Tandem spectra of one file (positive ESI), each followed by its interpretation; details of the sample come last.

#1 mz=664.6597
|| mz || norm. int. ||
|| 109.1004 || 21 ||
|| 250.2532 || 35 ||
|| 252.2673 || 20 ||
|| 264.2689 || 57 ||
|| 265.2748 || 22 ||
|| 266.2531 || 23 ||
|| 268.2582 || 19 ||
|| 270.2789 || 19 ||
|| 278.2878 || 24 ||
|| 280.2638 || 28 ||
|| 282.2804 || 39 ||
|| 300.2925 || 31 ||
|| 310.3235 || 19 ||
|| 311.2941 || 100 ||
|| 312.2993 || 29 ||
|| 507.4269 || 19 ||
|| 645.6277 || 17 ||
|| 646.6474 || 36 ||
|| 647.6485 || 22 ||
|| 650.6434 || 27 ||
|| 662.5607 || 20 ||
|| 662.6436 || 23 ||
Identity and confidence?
Fragments are those of a ceramide. Mass fits Cer 43:1;O2, C43H85NO3, as [M+H]+. Sum composition; the individual chains are not resolved. tR 818 s.
Peak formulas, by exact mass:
- 109.1004 C8H13+
- 250.2532 C17H32N+
- 252.2673 C17H34N+
- 264.2689 C18H34N+
- 270.2789 C17H36NO+
- 280.2638 C18H34NO+
- 282.2804 C18H36NO+
- 311.2941 C20H39O2+
- 646.6474 C43H84NO2+
- 650.6434 C42H84NO3+

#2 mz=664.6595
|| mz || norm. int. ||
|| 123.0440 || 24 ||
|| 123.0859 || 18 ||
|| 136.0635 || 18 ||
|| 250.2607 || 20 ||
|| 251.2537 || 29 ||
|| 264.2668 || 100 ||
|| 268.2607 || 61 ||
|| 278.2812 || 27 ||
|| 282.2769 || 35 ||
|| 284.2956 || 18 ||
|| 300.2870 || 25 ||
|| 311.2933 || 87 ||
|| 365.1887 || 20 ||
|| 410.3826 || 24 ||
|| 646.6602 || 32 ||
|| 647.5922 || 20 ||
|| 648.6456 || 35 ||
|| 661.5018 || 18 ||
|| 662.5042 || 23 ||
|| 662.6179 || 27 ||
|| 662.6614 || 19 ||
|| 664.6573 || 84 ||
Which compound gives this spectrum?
Head-group and chain ions give ceramide: Cer 18:1;O2/25:0, C43H85NO3, [M+H]+. Double-bond positions are not determined. tR 827 s.
Peak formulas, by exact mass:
- 123.0440 C7H7O2+
- 284.2956 C18H38NO+
- 311.2933 C20H39O2+
- 664.6573 C43H86NO3+ (precursor)

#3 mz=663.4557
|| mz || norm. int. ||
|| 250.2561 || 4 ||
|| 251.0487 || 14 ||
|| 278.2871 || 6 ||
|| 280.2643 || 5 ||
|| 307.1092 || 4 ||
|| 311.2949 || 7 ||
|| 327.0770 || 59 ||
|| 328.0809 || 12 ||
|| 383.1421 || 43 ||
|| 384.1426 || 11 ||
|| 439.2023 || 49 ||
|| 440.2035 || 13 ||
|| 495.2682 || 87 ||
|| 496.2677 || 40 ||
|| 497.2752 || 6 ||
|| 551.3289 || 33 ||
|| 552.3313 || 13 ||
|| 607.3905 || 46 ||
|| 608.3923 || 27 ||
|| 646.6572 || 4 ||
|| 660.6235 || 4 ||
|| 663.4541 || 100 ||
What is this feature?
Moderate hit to Tris(2,4-di-tert-butylphenyl)phosphate, C(C)(C)(C)c1ccc(OP(=O)(Oc2ccc(C(C)(C)C)cc2C(C)(C)C)Oc2ccc(C(C)(C)C)cc2C(C)(C)C)c(C(C)(C)C)c1; C42H63O4P as [M+H]+. The formula is firmer than the structure. (Organic phosphoric acids and derivatives). tR 844 s.
Peak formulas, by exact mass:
- 327.0770 C18H16O4P+
- 383.1421 C22H24O4P+
- 439.2023 C26H32O4P+
- 495.2682 C30H40O4P+
- 551.3289 C34H48O4P+
- 607.3905 C38H56O4P+
- 663.4541 C42H64O4P+ (precursor)

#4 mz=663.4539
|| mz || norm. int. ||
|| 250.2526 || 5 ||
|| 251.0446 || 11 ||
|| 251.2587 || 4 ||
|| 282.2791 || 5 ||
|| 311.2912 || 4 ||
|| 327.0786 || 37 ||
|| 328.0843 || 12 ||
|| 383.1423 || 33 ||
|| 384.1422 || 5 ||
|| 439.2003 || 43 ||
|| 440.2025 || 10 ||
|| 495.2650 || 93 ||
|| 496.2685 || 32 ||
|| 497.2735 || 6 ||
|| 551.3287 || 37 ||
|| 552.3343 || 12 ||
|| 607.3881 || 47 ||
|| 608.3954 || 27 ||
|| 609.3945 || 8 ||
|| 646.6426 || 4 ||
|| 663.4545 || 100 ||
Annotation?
Level 2: Tris(2,4-di-tert-butylphenyl)phosphate | C42H63O4P | [M+H]+ | CC(C)(C)c1ccc(OP(=O)(Oc2ccc(C(C)(C)C)cc2C(C)(C)C)Oc2ccc(C(C)(C)C)cc2C(C)(C)C)c(C(C)(C)C)c1 Isomers are not excluded. tR 846 s.
Peak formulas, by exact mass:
- 383.1423 C22H24O4P+
- 495.2650 C30H40O4P+
- 551.3287 C34H48O4P+
- 607.3881 C38H56O4P+
- 608.3954 C38H57O4P+•
- 663.4545 C42H64O4P+ (precursor)

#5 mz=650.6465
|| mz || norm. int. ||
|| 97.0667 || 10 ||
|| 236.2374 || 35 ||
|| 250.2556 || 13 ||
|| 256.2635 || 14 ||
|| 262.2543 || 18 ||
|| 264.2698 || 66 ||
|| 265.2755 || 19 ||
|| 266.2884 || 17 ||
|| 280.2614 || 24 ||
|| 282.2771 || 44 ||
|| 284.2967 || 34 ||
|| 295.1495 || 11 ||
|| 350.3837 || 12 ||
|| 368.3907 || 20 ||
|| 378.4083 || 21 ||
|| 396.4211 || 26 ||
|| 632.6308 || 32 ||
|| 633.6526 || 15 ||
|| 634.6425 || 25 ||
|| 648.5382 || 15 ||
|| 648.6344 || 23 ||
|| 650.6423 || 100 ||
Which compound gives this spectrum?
ceramide; Cer 42:1;O2; C42H83NO3; [M+H]+. Only the total of carbons and double bonds is known. tR 851 s.
Peak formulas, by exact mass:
- 236.2374 C16H30N+
- 256.2635 C16H34NO+
- 264.2698 C18H34N+
- 378.4083 C26H52N+
- 396.4211 C26H54NO+
- 632.6308 C42H82NO2+
- 650.6423 C42H84NO3+ (precursor)

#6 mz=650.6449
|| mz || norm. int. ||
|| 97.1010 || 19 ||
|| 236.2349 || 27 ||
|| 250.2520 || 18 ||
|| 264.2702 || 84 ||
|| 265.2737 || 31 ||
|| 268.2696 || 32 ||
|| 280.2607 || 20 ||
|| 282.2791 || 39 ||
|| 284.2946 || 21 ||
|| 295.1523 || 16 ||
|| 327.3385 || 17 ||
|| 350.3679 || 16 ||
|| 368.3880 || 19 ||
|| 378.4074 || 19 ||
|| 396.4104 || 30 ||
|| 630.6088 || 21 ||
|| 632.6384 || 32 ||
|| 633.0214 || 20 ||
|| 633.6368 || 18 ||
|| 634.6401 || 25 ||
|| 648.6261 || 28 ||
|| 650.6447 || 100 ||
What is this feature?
Fragments are those of a ceramide. Mass fits Cer 18:1;O2/24:0, C42H83NO3, as [M+H]+. Double-bond positions are not determined. tR 853 s.
Peak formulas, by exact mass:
- 97.1010 C7H13+
- 250.2520 C17H32N+
- 282.2791 C18H36NO+
- 284.2946 C18H38NO+
- 368.3880 C24H50NO+
- 378.4074 C26H52N+
- 650.6447 C42H84NO3+ (precursor)

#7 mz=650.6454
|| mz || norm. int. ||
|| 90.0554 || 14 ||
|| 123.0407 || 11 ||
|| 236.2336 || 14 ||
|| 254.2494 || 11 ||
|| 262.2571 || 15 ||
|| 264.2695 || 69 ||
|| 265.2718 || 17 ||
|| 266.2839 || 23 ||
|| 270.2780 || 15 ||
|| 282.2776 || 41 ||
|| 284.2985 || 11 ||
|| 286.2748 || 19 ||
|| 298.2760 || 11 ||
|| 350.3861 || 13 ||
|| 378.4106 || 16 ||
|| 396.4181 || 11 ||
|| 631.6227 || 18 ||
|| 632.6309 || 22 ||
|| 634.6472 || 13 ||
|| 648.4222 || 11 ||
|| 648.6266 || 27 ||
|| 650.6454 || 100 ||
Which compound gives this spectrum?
Cer 18:1;O2/24:0, C42H83NO3, [M+H]+; ceramide by its class-specific fragments. Double-bond positions are not determined. tR 857 s.
Peak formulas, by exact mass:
- 90.0554 C3H8NO2+
- 264.2695 C18H34N+
- 266.2839 C18H36N+
- 270.2780 C17H36NO+
- 282.2776 C18H36NO+
- 286.2748 C17H36NO2+
- 378.4106 C26H52N+
- 396.4181 C26H54NO+
- 632.6309 C42H82NO2+
- 650.6454 C42H84NO3+ (precursor)

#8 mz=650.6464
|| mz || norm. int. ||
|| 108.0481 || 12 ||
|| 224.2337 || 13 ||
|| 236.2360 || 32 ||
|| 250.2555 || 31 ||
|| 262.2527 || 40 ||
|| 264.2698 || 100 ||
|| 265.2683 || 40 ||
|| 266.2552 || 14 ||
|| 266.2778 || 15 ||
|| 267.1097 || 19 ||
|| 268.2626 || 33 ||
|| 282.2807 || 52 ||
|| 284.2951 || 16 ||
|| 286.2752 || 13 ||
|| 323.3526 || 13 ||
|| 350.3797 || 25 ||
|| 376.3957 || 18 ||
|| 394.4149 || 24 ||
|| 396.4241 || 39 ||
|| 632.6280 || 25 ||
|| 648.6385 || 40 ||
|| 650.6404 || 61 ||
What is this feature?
Lipid: Cer 42:1;O2 (C42H83NO3, [M+H]+). tR 866 s.
Peak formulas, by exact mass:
- 236.2360 C16H30N+
- 262.2527 C18H32N+
- 264.2698 C18H34N+
- 268.2626 C17H34NO+
- 284.2951 C18H38NO+
- 286.2752 C17H36NO2+
- 350.3797 C24H48N+

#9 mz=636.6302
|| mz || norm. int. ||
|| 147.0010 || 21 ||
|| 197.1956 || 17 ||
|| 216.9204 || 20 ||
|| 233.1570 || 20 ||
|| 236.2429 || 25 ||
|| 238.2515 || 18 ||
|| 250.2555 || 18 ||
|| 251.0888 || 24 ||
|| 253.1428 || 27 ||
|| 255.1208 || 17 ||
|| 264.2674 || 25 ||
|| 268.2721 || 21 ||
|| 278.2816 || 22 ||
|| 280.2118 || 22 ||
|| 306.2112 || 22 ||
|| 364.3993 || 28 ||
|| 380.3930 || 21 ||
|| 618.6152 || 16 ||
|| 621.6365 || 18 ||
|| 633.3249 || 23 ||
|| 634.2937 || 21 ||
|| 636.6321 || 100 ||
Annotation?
Lipid: Cer 18:1;O2/23:0 (C41H81NO3, [M+H]+). Double-bond positions are not determined. tR 870 s.
Peak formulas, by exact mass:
- 238.2515 C16H32N+
- 264.2674 C18H34N+
- 618.6152 C41H80NO2+
- 636.6321 C41H82NO3+ (precursor)

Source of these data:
Acquired on: maXis 4G
Method: maXis 4G LC-MS
Run type: blank
Project: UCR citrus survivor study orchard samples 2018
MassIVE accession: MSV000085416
